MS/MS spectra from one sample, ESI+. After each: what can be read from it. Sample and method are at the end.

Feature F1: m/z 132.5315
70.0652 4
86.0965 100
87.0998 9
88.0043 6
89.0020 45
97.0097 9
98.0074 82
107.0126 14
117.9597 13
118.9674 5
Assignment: Not annotated. RT 348 s.

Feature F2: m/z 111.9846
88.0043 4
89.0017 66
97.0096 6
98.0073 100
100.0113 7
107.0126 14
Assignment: Unassigned. RT 348 s.

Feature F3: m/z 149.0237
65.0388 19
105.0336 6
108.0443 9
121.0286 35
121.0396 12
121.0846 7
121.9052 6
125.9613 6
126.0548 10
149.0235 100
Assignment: Ion formula C8H5O3+; adduct and structure open. Estimated probability 1.00. RT 349 s.
Assigned peaks: 65.0388: C5H5+ (C3O3 lost); 105.0336: C7H5O+ (CO2 lost); 121.0286: C7H5O2+ (CO lost); 149.0235: precursor

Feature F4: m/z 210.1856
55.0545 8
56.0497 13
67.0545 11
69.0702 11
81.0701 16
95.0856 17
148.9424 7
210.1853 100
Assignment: Ion formula C13H24NO+; adduct and structure open. Estimated probability 1.00. RT 349 s.
Assigned peaks: 55.0545: C4H7+; 56.0497: C3H6N+; 67.0545: C5H7+; 69.0702: C5H9+; 81.0701: C6H9+; 95.0856: C7H11+; 210.1853: precursor

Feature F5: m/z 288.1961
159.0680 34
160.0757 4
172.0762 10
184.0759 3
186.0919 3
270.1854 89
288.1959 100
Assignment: Ion formula C18H26NO2+; adduct and structure open. Likely class: Quinolines and derivatives. Estimated probability 1.00. RT 351 s.
Assigned peaks: 159.0680: C10H9NO+•; 160.0757: C10H10NO+; 172.0762: C11H10NO+; 270.1854: C18H24NO+ (H2O lost); 288.1959: precursor

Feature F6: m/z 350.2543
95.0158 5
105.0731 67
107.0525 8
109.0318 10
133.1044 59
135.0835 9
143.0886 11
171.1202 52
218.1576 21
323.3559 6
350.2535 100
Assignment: Not annotated. RT 353 s.

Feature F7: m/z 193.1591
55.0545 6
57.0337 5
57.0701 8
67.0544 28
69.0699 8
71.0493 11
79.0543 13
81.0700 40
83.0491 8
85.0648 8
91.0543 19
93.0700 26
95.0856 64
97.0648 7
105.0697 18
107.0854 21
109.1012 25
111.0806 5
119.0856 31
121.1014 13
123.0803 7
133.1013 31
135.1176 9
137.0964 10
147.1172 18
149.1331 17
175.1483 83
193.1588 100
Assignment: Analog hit: 12-Hydroxy lauric acid | O=C(O)CCCCCCCCCCCO | [M+H-2H2O]+ | delta +12.0000 | +C. (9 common, 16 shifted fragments) Ion formula C13H21O+. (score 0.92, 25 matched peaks). RT 356 s.
Assigned peaks: 55.0545: C4H7+; 57.0337: C3H5O+; 57.0701: C4H9+; 67.0544: C5H7+; 69.0699: C5H9+; 71.0493: C4H7O+; 79.0543: C6H7+; 81.0700: C6H9+; 83.0491: C5H7O+; 85.0648: C5H9O+; 91.0543: C7H7+; 93.0700: C7H9+; 95.0856: C7H11+ (C6H10O lost); 97.0648: C6H9O+ (C7H12 lost); 105.0697: C8H9+ (C5H12O lost); 107.0854: C8H11+ (C5H10O lost); 109.1012: C8H13+ (C5H8O lost); 111.0806: C7H11O+ (C6H10 lost); 119.0856: C9H11+ (C4H10O lost); 121.1014: C9H13+ (C4H8O lost); 123.0803: C8H11O+ (C5H10 lost); 133.1013: C10H13+ (C3H8O lost); 135.1176: C10H15+ (C3H6O lost); 137.0964: C9H13O+ (C4H8 lost); 147.1172: C11H15+ (C2H6O lost); 149.1331: C11H17+ (C2H4O lost); 175.1483: C13H19+ (H2O lost); 193.1588: precursor

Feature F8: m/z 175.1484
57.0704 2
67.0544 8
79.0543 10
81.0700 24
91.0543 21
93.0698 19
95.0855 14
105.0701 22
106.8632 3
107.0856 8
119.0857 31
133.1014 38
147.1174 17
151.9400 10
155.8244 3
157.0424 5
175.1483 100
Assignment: Ion formula C13H19+; adduct and structure open. Possibly formed in the source. Estimated probability 1.00. RT 356 s.
Assigned peaks: 57.0704: C4H9+; 67.0544: C5H7+; 79.0543: C6H7+ (C7H12 lost); 81.0700: C6H9+ (C7H10 lost); 91.0543: C7H7+ (C6H12 lost); 93.0698: C7H9+ (C6H10 lost); 95.0855: C7H11+ (C6H8 lost); 105.0701: C8H9+ (C5H10 lost); 107.0856: C8H11+ (C5H8 lost); 119.0857: C9H11+ (C4H8 lost); 133.1014: C10H13+ (C3H6 lost); 147.1174: C11H15+ (C2H4 lost); 175.1483: precursor

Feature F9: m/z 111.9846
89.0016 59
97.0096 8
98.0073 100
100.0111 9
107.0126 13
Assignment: Unknown. RT 357 s.

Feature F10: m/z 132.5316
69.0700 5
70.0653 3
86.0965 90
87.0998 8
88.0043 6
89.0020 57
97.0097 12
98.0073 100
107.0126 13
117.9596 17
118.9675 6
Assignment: No confident match or formula. RT 361 s.

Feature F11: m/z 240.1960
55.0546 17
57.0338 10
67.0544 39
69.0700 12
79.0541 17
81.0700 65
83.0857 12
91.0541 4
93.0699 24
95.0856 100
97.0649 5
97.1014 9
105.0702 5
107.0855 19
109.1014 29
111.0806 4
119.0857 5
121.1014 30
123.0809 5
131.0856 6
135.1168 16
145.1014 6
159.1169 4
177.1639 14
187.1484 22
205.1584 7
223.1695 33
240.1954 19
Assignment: Ion formula C14H26NO2+; adduct and structure open. Estimated probability 0.99. RT 362 s.
Assigned peaks: 55.0546: C4H7+; 57.0338: C3H5O+; 67.0544: C5H7+; 69.0700: C5H9+; 79.0541: C6H7+; 81.0700: C6H9+; 83.0857: C6H11+; 91.0541: C7H7+; 93.0699: C7H9+; 95.0856: C7H11+; 97.0649: C6H9O+; 97.1014: C7H13+; 105.0702: C8H9+; 107.0855: C8H11+; 109.1014: C8H13+; 111.0806: C7H11O+; 119.0857: C9H11+; 121.1014: C9H13+; 123.0809: C8H11O+; 131.0856: C10H11+; 135.1168: C10H15+; 145.1014: C11H13+ (C3H13NO2 lost); 159.1169: C12H15+ (C2H11NO2 lost); 177.1639: C13H21+ (CH5NO2 lost); 187.1484: C14H19+ (2 H2O + NH3 lost); 205.1584: C14H21O+ (H2O + NH3 lost); 223.1695: C14H23O2+ (NH3 lost); 240.1954: precursor

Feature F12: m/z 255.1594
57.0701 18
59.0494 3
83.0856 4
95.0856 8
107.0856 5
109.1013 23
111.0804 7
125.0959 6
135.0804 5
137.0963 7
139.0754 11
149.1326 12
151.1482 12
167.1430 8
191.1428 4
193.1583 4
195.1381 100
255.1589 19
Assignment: Ion formula C14H23O4+; adduct and structure open. Estimated probability 0.99. RT 363 s.
Assigned peaks: 57.0701: C4H9+; 83.0856: C6H11+; 95.0856: C7H11+; 107.0856: C8H11+; 109.1013: C8H13+; 111.0804: C7H11O+; 125.0959: C8H13O+; 135.0804: C9H11O+; 137.0963: C9H13O+; 139.0754: C8H11O2+; 149.1326: C11H17+; 151.1482: C11H19+; 167.1430: C11H19O+ (C3H4O3 lost); 191.1428: C13H19O+ (CH2O2 + H2O lost); 193.1583: C13H21O+ (CH2O3 lost); 195.1381: C12H19O2+ (C2H4O2 lost); 255.1589: precursor

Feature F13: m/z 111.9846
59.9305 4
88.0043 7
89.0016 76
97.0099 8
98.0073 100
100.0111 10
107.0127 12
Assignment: No confident match or formula. RT 363 s.

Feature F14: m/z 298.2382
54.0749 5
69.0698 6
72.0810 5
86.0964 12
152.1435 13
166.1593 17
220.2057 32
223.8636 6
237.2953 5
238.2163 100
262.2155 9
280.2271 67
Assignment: C17H32NO3+; most likely C17H31NO3 as [M+H]+. No structure assigned. Estimated probability 0.80. RT 367 s.
Assigned peaks: 69.0698: C5H9+; 72.0810: C4H10N+; 86.0964: C5H12N+; 152.1435: C10H18N+; 166.1593: C11H20N+; 220.2057: C15H26N+ (C2H6O3 lost); 238.2163: C15H28NO+ (C2H4O2 lost); 262.2155: C17H28NO+ (2 H2O lost); 280.2271: C17H30NO2+ (H2O lost)

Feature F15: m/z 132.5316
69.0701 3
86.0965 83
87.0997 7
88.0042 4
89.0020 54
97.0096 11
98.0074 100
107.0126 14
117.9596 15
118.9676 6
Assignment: Not annotated. RT 369 s.

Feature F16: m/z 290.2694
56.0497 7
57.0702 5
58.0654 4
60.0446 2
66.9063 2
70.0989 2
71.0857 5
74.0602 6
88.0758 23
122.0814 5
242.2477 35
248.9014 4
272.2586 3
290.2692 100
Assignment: C16H36NO3+; most likely C16H35NO3 as [M+H]+. No structure assigned. Estimated probability 0.88. RT 369 s.
Assigned peaks: 56.0497: C3H6N+; 57.0702: C4H9+; 58.0654: C3H8N+; 60.0446: C2H6NO+; 71.0857: C5H11+; 74.0602: C3H8NO+; 88.0758: C4H10NO+; 122.0814: C4H12NO3+; 242.2477: C15H32NO+ (CH4O2 lost); 272.2586: C16H34NO2+ (H2O lost); 290.2692: precursor
Chance of each structure for C16H35NO3 [M+H]+: N,N-bis(2-hydroxyethyl)dodecan-1-amine oxide, CCCCCCCCCCCC[N+]([O-])(CCO)CCO: 0.49; not listed: 0.51

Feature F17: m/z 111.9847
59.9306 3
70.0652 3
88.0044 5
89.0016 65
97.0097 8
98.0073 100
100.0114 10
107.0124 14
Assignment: Not annotated. RT 370 s.

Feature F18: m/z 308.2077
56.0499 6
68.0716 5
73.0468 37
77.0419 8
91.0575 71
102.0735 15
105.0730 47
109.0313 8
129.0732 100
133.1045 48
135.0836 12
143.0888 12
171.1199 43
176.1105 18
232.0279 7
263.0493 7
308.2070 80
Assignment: No annotation. RT 371 s.

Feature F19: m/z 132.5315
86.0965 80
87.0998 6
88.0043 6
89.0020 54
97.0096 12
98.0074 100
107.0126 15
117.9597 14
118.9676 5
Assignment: No confident match or formula. RT 375 s.

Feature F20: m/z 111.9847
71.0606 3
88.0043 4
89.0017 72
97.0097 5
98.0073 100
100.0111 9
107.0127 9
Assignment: No annotation. RT 376 s.

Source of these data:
Species: Pseudomonas aeruginosa
Acquired on: Q Exactive
Preparation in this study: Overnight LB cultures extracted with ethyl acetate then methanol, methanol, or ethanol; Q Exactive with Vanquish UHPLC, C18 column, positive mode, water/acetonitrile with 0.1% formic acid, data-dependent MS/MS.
Extract: ethyl acetate then methanol
Material: culture
Health: cystic fibrosis clinical isolate
Medium: Lysogeny Broth (LB)
Strain: isolate VVP11
Title: P aeruginosa specialized metabolome
Accession: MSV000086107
